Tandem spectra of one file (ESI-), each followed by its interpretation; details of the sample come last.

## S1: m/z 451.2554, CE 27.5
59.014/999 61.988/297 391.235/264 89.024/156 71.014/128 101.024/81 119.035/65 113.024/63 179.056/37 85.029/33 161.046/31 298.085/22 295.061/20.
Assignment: Ion formula C21H39O10-; adduct and structure open.
Peak assignments: 59.014: C2H3O2-; 71.014: C3H3O2-; 89.024: C3H5O3-; 101.024: C4H5O3-; 113.024: C5H5O3-; 119.035: C4H7O4-; 391.235: C19H35O8- (loss of C2H4O2)

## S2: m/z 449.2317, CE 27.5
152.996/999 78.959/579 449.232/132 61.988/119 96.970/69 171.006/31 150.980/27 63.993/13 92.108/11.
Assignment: Ion formula C21H38O8P-; adduct and structure open. Class: Glycerophospholipids.
Peak assignments: 78.959: O3P-; 96.970: H2O4P-; 152.996: C3H6O5P-; 449.232: C21H38O8P- (precursor)

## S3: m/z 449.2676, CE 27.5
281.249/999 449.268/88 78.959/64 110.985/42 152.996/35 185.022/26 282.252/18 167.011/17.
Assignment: Ion C22H42O7P-, likely [M-H]- of C22H43O7P; structure open. Class: Glycerophospholipids.
Ranked candidates for C22H43O7P [M-H]-: CCCCCCCCC=CCCCCCCCC(=O)OCC(O)COP(=O)(O)OC (0.47); CCCCCCCCC=CCCCCCCCC(=O)OC(CO)COP(=O)(O)OC (0.17); (2-methoxy-3-phosphonooxypropyl) (Z)-octadec-9-enoate, CCCCCCCCC=CCCCCCCCC(=O)OCC(COP(=O)(O)O)OC (0.04); not listed (0.32)
Peak assignments: 78.959: O3P-; 110.985: CH4O4P-; 281.249: C18H33O2-; 449.268: C22H42O7P- (precursor)

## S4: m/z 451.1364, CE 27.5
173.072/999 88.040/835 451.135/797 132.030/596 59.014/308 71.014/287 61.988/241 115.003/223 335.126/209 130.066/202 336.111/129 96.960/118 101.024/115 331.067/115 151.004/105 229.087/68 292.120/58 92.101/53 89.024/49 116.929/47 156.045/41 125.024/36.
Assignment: Ion formula C20H23N2O10-; adduct and structure open.
Peak assignments: 59.014: C2H3O2-; 71.014: C3H3O2-; 88.040: C3H6NO2-; 89.024: C3H5O3-; 101.024: C4H5O3-; 115.003: C4H3O4-; 130.066: C9H8N-; 132.030: C4H6NO4-; 156.045: C10H6NO-; 173.072: C10H9N2O-; 229.087: C14H13O3-; 292.120: C15H18NO5-; 331.067: C13H15O10-; 335.126: C16H19N2O6-; 336.111: C19H16N2O4-•; 451.135: C20H23N2O10- (precursor)

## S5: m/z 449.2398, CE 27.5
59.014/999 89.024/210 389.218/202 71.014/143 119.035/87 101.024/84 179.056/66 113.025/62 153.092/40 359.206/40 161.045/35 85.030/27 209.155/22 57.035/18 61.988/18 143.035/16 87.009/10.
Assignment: Ion formula C21H37O10-; adduct and structure open.
Peak assignments: 59.014: C2H3O2-; 71.014: C3H3O2-; 89.024: C3H5O3-; 101.024: C4H5O3-; 113.025: C5H5O3-; 119.035: C4H7O4-; 153.092: C9H13O2-; 179.056: C6H11O6-; 359.206: C18H31O7- (loss of C3H6O3); 389.218: C19H33O8- (loss of C2H4O2)

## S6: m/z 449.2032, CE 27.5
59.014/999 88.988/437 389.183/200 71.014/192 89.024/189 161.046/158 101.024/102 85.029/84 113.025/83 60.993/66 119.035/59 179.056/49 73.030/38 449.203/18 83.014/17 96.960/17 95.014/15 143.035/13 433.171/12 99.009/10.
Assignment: Ion formula C20H33O11-; adduct and structure open.
Peak assignments: 59.014: C2H3O2-; 60.993: CHO3-; 71.014: C3H3O2-; 85.029: C4H5O2-; 88.988: C2HO4-; 89.024: C3H5O3-; 101.024: C4H5O3-; 113.025: C5H5O3-; 119.035: C4H7O4-; 161.046: C6H9O5-; 179.056: C6H11O6-; 389.183: C18H29O9- (loss of C2H4O2); 449.203: C20H33O11- (precursor)

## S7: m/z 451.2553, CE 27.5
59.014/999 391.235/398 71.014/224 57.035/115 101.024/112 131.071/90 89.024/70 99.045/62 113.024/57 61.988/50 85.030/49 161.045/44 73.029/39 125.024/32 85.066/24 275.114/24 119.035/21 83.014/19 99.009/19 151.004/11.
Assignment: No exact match. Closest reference: a known compound, CC(O)CCC1C(COC2OC(CO)C(O)C(O)C2O)CC(O)CC1(C)C ([M+HCOO]- 437.2392), shifted by +14.0157 (+CH2). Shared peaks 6, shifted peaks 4. Formula C20H38O8, [M+HCOO]-. Most simply one more CH2 (methylated form or homolog), position undetermined. The link is tentative.
Peak assignments: 57.035: C3H5O-; 59.014: C2H3O2-; 71.014: C3H3O2-; 73.029: C3H5O2-; 83.014: C4H3O2-; 85.030: C4H5O2-; 89.024: C3H5O3-; 99.009: C4H3O3-; 99.045: C5H7O2-; 101.024: C4H5O3-; 113.024: C5H5O3-; 119.035: C4H7O4-; 161.045: C6H9O5-; 391.235: C19H35O8- (loss of C2H4O2)

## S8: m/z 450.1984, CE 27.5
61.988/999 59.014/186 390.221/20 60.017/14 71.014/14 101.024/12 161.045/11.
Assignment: Formula only (level 4): ion C19H32NO11-; adduct uncertain.
Peak assignments: 59.014: C2H3O2-

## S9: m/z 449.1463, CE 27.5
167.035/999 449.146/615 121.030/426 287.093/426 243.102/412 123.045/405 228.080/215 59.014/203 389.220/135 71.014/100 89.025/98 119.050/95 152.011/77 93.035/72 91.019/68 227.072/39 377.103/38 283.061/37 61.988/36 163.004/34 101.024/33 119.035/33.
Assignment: Ion C22H25O10-, likely [M-H]- of C22H26O10; structure open.
Peak assignments: 59.014: C2H3O2-; 71.014: C3H3O2-; 89.025: C3H5O3-; 93.035: C6H5O-; 119.050: C8H7O-; 121.030: C7H5O2-; 123.045: C7H7O2-; 167.035: C8H7O4-; 228.080: C14H12O3-•; 243.102: C15H15O3-; 287.093: C16H15O5-; 449.146: C22H25O10- (precursor)

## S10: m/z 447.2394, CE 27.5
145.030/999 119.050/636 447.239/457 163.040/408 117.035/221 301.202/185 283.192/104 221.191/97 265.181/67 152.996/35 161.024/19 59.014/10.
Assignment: Ion C25H35O7-, likely [M-H]- of C25H36O7; structure open.
Peak assignments: 117.035: C8H5O-; 119.050: C8H7O-; 145.030: C9H5O2-; 163.040: C9H7O3-; 221.191: C15H25O-; 265.181: C16H25O3-; 283.192: C16H27O4-; 301.202: C16H29O5-; 447.239: C25H35O7- (precursor)

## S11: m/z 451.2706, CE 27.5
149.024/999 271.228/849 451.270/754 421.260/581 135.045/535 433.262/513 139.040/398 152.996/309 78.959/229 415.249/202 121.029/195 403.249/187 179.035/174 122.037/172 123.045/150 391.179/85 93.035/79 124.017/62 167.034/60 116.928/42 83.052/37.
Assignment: Ion formula probably C25H39O7-.
Peak assignments: 93.035: C6H5O-; 121.029: C7H5O2-; 122.037: C7H6O2-•; 123.045: C7H7O2-; 135.045: C8H7O2-; 139.040: C7H7O3-; 149.024: C8H5O3-; 167.034: C8H7O4-; 179.035: C9H7O4-; 271.228: C16H31O3-; 403.249: C24H35O5- (loss of CH4O2); 415.249: C25H35O5- (loss of 2 H2O); 421.260: C24H37O6- (loss of CH2O); 433.262: C25H37O6- (loss of H2O); 451.270: C25H39O7- (precursor)

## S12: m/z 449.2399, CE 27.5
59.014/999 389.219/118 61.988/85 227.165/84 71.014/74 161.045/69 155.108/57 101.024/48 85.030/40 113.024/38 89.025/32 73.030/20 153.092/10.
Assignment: Ion formula C21H37O10-; adduct and structure open.
Ranked candidates for C19H34O8 [M+CH3COO]-: 7-Megastigmene-3,6,9-triol 9-glucoside, CC(C=CC1(O)C(C)CC(O)CC1(C)C)OC1OC(CO)C(O)C(O)C1O (0.09); Rehmaionoside B, CC(O)C=CC1(O)C(C)(C)CCCC1(C)OC1OC(CO)C(O)C(O)C1O (0.04); not listed (0.87)
Peak assignments: 59.014: C2H3O2-; 71.014: C3H3O2-; 85.030: C4H5O2-; 101.024: C4H5O3-; 155.108: C9H15O2-; 161.045: C6H9O5-; 227.165: C13H23O3-; 389.219: C19H33O8- (loss of C2H4O2)

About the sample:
Species named by the depositors: Cycas revoluta
Mass spectrometer: Q Exactive
Dataset: Reference metabolome of Cycas revoluta, several tissues, redundant spectra removed
